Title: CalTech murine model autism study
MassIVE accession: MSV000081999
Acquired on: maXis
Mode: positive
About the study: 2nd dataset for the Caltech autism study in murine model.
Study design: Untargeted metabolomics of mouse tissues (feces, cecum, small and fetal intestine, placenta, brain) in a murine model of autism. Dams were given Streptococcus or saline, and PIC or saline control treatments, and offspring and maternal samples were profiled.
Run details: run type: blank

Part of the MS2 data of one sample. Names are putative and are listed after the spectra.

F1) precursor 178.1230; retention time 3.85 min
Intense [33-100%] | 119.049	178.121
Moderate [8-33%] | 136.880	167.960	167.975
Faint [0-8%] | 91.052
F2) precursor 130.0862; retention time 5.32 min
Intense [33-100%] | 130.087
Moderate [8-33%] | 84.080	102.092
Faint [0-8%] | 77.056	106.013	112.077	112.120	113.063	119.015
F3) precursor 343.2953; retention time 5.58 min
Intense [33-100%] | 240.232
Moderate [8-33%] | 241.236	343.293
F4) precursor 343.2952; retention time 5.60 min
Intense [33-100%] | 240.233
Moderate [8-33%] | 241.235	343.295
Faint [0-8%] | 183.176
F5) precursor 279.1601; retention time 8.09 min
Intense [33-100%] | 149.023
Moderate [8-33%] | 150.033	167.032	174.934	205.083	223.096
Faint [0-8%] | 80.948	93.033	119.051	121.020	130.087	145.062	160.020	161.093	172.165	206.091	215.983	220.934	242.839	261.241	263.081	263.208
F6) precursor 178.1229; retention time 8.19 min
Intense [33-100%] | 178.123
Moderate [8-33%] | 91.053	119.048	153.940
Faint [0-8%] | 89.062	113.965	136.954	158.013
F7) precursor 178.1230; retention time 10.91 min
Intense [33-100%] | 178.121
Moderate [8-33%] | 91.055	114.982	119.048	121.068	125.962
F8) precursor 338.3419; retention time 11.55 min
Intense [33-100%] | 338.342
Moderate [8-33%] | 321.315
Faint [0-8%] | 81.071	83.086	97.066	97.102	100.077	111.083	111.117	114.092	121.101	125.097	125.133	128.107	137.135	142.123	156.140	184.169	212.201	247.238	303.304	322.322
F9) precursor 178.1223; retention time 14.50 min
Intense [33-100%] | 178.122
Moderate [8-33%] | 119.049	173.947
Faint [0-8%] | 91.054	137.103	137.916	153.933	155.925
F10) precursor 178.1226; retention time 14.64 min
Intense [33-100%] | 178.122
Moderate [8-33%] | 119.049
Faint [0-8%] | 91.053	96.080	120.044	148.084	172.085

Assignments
F1 (178.1230): Composition C11H16NO+; not identified further.
Fragment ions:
m/z 178.121 precursor
m/z 119.049 C8H7O+ (C3H9N lost)
F2 (130.0862): Composition C6H12NO2+; not identified further. (p = 0.99).
Fragment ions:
m/z 130.087 precursor
m/z 112.077 C6H10NO+ (H2O lost)
m/z 102.092 C5H12NO+ (CO lost)
m/z 84.080 C5H10N+ (CH2O2 lost)
F3 (343.2953): Composition C19H39N2O3+; not identified further. Class: Carboxylic acids and derivatives. (p = 1.00).
Fragment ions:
m/z 343.293 precursor
m/z 240.232 C15H30NO+ (C4H9NO2 lost)
F4 (343.2952): Composition C19H39N2O3+; not identified further. Class: Carboxylic acids and derivatives.
Fragment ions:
m/z 343.295 precursor
m/z 240.233 C15H30NO+ (C4H9NO2 lost)
F5 (279.1601): Likely formula C16H22O4 ([M+H]+, ion C16H23O4+). Class: Benzene and substituted derivatives.
Fragment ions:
m/z 223.096 C12H15O4+ (C4H8 lost)
m/z 167.032 C8H7O4+ (C8H16 lost)
m/z 149.023 C8H5O3+ (C8H18O lost)
m/z 93.033 C6H5O+ (C10H18O3 lost)
Structure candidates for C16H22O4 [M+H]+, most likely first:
Dibutyl phthalate, CCCCOC(=O)c1ccccc1C(=O)OCCCC 0.09
Diisobutyl phthalate, CC(C)COC(=O)c1ccccc1C(=O)OCC(C)C 0.05
Dibutyl terephthalate, CCCCOC(=O)c1ccc(C(=O)OCCCC)cc1 0.03
not listed 0.83
F6 (178.1229): Composition C11H16NO+; not identified further. (p = 0.98).
Fragment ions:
m/z 178.123 precursor
m/z 119.048 C8H7O+ (C3H9N lost)
m/z 91.053 C7H7+ (C4H9NO lost)
F7 (178.1230): Composition C11H16NO+; not identified further. (p = 0.99).
Fragment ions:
m/z 178.121 precursor
m/z 119.048 C8H7O+ (C3H9N lost)
m/z 91.055 C7H7+ (C4H9NO lost)
F8 (338.3419): Likely formula C22H43NO ([M+H]+, ion C22H44NO+). Class: Fatty Acyls. (p = 0.96).
Fragment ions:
m/z 338.342 precursor
m/z 321.315 C22H41O+ (NH3 lost)
m/z 303.304 C22H39+ (H2O + NH3 lost)
m/z 212.201 C13H26NO+ (C9H18 lost)
m/z 184.169 C11H22NO+ (C11H22 lost)
m/z 142.123 C8H16NO+ (C14H28 lost)
m/z 128.107 C7H14NO+
m/z 125.133 C9H17+
m/z 121.101 C9H13+
m/z 114.092 C6H12NO+
m/z 111.117 C8H15+
m/z 97.102 C7H13+
m/z 97.066 C6H9O+
m/z 83.086 C6H11+
m/z 81.071 C6H9+
F9 (178.1223): Composition C11H16NO+; not identified further.
Fragment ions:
m/z 178.122 precursor
m/z 119.049 C8H7O+ (C3H9N lost)
m/z 91.054 C7H7+ (C4H9NO lost)
F10 (178.1226): Composition C11H16NO+; not identified further.
Fragment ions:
m/z 178.122 precursor
m/z 120.044 C7H6NO+ (C4H10 lost)
m/z 119.049 C8H7O+ (C3H9N lost)
m/z 96.080 C6H10N+ (C5H6O lost)
